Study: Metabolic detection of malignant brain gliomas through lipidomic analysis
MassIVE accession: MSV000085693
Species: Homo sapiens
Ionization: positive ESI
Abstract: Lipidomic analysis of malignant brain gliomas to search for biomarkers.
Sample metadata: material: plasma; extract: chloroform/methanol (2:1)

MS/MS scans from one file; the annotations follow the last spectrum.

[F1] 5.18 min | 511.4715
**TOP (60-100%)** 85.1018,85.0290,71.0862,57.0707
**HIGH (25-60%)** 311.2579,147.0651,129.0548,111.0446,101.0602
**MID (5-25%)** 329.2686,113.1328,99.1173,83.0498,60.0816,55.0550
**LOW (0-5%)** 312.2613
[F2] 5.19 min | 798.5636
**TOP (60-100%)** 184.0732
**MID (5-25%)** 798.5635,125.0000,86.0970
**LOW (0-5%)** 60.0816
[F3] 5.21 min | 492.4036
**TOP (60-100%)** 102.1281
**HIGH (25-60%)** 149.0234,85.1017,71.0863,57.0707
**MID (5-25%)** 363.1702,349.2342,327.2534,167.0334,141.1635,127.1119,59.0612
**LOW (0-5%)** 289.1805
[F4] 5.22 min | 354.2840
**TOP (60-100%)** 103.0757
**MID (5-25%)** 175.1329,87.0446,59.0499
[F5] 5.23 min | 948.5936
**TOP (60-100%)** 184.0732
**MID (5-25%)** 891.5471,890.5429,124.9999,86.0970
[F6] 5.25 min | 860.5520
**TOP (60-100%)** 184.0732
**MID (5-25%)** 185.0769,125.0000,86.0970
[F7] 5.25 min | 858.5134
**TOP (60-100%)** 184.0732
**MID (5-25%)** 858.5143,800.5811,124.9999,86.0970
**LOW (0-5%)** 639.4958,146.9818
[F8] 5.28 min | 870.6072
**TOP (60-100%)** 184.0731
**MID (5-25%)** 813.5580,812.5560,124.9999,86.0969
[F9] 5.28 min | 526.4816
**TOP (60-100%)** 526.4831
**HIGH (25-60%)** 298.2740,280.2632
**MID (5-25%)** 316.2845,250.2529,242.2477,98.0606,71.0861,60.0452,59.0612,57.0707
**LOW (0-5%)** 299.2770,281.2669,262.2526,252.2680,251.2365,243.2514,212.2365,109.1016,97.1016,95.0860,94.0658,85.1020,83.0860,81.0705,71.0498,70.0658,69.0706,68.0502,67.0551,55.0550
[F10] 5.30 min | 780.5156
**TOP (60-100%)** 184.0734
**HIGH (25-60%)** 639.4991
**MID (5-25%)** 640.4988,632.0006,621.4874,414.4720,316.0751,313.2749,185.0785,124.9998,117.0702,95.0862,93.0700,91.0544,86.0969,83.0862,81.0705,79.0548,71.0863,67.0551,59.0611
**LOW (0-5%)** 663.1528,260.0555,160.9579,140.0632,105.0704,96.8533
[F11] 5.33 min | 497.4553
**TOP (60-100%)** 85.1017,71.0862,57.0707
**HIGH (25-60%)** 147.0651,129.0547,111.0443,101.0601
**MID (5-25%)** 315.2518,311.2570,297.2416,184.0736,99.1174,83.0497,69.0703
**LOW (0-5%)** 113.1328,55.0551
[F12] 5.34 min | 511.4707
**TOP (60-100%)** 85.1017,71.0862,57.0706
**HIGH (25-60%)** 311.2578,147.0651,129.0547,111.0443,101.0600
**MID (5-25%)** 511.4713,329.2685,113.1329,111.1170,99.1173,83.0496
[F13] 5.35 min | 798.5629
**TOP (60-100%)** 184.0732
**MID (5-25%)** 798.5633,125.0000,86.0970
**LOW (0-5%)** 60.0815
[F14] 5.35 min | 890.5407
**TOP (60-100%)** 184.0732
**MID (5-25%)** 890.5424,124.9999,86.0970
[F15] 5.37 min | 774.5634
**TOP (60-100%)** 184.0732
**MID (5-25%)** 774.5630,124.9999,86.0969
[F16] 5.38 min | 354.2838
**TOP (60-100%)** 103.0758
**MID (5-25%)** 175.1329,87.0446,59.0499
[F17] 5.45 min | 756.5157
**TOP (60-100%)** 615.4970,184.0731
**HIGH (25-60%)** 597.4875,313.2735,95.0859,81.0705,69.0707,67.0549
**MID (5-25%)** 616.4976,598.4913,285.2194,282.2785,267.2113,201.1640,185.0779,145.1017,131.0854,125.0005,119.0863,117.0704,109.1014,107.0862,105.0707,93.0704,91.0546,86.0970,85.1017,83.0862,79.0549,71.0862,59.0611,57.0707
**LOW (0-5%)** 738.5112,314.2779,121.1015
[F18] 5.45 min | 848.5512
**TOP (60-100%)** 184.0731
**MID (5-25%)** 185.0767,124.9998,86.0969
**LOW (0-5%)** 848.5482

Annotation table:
F1 (511.4715): Ion formula C32H63O4+; adduct and structure open.
Peak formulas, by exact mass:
- 329.2686 = C19H37O4+
- 311.2579 = C19H35O3+
- 147.0651 = C6H11O4+
- 129.0548 = C6H9O3+
- 113.1328 = C8H17+
- 111.0446 = C6H7O2+
- 101.0602 = C5H9O2+
- 99.1173 = C7H15+
- 85.1018 = C6H13+
- 85.0290 = C4H5O2+
- 83.0498 = C5H7O+
- 71.0862 = C5H11+
- 57.0707 = C4H9+
- 55.0550 = C4H7+
F2 (798.5636): Lipid PC 36:4;O (C44H80NO9P, [M+H]+); chains and positions are not fixed.
Peak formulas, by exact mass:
- 798.5635 = precursor
- 125.0000 = C2H6O4P+
- 86.0970 = C5H12N+
- 60.0816 = C3H10N+
F3 (492.4036): Ion formula C30H54NO4+; adduct and structure open. Class: Benzene and substituted derivatives.
Peak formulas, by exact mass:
- 327.2534 = C19H35O4+
- 167.0334 = C8H7O4+
- 149.0234 = C8H5O3+
- 141.1635 = C10H21+
- 127.1119 = C8H15O+
- 85.1017 = C6H13+
- 71.0863 = C5H11+
- 57.0707 = C4H9+
F4 (354.2840): Ion C17H40NO6+, likely [M+NH4]+ of C17H36O6; structure open.
Peak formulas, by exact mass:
- 175.1329 = C9H19O3+
- 103.0757 = C5H11O2+
- 87.0446 = C4H7O2+
- 59.0499 = C3H7O+
Candidates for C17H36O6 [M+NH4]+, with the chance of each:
- CCCCOCCOCCOCOCCOCCOCCCC (0.42)
- other (0.58)
F5 (948.5936): Unassigned.
F6 (860.5520): Unknown.
F7 (858.5134): Unassigned.
F8 (870.6072): No annotation.
F9 (526.4816): Ion formula C32H64NO4+; adduct and structure open.
Peak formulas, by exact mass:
- 526.4831 = precursor
- 316.2845 = C18H38NO3+
- 298.2740 = C18H36NO2+
- 280.2632 = C18H34NO+
- 262.2526 = C18H32N+
- 252.2680 = C17H34N+
- 251.2365 = C17H31O+
- 250.2529 = C17H32N+
- 242.2477 = C15H32NO+
- 212.2365 = C14H30N+
- 109.1016 = C8H13+
- 98.0606 = C5H8NO+
- 97.1016 = C7H13+
- 95.0860 = C7H11+
- 94.0658 = C6H8N+
- 85.1020 = C6H13+
- 83.0860 = C6H11+
- 81.0705 = C6H9+
- 71.0861 = C5H11+
- 71.0498 = C4H7O+
- 70.0658 = C4H8N+
- 69.0706 = C5H9+
- 68.0502 = C4H6N+
- 67.0551 = C5H7+
- 60.0452 = C2H6NO+
- 57.0707 = C4H9+
- 55.0550 = C4H7+
F10 (780.5156): Ion formula C43H75NO9P+; adduct and structure open.
Peak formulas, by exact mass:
- 639.4991 = C41H67O5+
- 313.2749 = C19H37O3+
- 124.9998 = C2H6O4P+
- 117.0702 = C9H9+
- 105.0704 = C8H9+
- 95.0862 = C7H11+
- 93.0700 = C7H9+
- 91.0544 = C7H7+
- 86.0969 = C5H12N+
- 83.0862 = C6H11+
- 81.0705 = C6H9+
- 79.0548 = C6H7+
- 71.0863 = C5H11+
- 67.0551 = C5H7+
F11 (497.4553): Ion formula C31H61O4+; adduct and structure open.
Peak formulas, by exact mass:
- 315.2518 = C18H35O4+
- 311.2570 = C19H35O3+
- 297.2416 = C18H33O3+
- 147.0651 = C6H11O4+
- 129.0547 = C6H9O3+
- 113.1328 = C8H17+
- 111.0443 = C6H7O2+
- 101.0601 = C5H9O2+
- 99.1174 = C7H15+
- 85.1017 = C6H13+
- 83.0497 = C5H7O+
- 71.0862 = C5H11+
- 69.0703 = C5H9+
- 57.0707 = C4H9+
- 55.0551 = C4H7+
F12 (511.4707): Ion formula C32H63O4+; adduct and structure open.
Peak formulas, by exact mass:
- 511.4713 = precursor
- 329.2685 = C19H37O4+
- 311.2578 = C19H35O3+
- 147.0651 = C6H11O4+
- 129.0547 = C6H9O3+
- 113.1329 = C8H17+
- 111.1170 = C8H15+
- 111.0443 = C6H7O2+
- 101.0600 = C5H9O2+
- 99.1173 = C7H15+
- 85.1017 = C6H13+
- 83.0496 = C5H7O+
- 71.0862 = C5H11+
- 57.0706 = C4H9+
F13 (798.5629): Lipid PC 36:4;O (C44H80NO9P, [M+H]+); chains and positions are not fixed.
Peak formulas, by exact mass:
- 798.5633 = precursor
- 125.0000 = C2H6O4P+
- 86.0970 = C5H12N+
- 60.0815 = C3H10N+
F14 (890.5407): No confident match or formula.
F15 (774.5634): Ion formula C42H81NO9P+; adduct and structure open.
Peak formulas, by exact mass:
- 774.5630 = precursor
- 124.9999 = C2H6O4P+
- 86.0969 = C5H12N+
F16 (354.2838): Ion C17H40NO6+, likely [M+NH4]+ of C17H36O6; structure open.
Peak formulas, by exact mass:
- 175.1329 = C9H19O3+
- 103.0758 = C5H11O2+
- 87.0446 = C4H7O2+
- 59.0499 = C3H7O+
Candidates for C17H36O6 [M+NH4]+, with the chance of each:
- CCCCOCCOCCOCOCCOCCOCCCC (0.42)
- other (0.58)
F17 (756.5157): Ion formula C41H75NO9P+; adduct and structure open.
Peak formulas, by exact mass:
- 738.5112 = C41H73NO8P+
- 615.4970 = C39H67O5+
- 313.2735 = C19H37O3+
- 282.2785 = C18H36NO+
- 267.2113 = C20H27+
- 201.1640 = C15H21+
- 145.1017 = C11H13+
- 131.0854 = C10H11+
- 125.0005 = C2H6O4P+
- 121.1015 = C9H13+
- 119.0863 = C9H11+
- 117.0704 = C9H9+
- 109.1014 = C8H13+
- 107.0862 = C8H11+
- 105.0707 = C8H9+
- 95.0859 = C7H11+
- 93.0704 = C7H9+
- 91.0546 = C7H7+
- 86.0970 = C5H12N+
- 85.1017 = C6H13+
- 83.0862 = C6H11+
- 81.0705 = C6H9+
- 79.0549 = C6H7+
- 71.0862 = C5H11+
- 69.0707 = C5H9+
- 67.0549 = C5H7+
- 57.0707 = C4H9+
F18 (848.5512): Unknown.
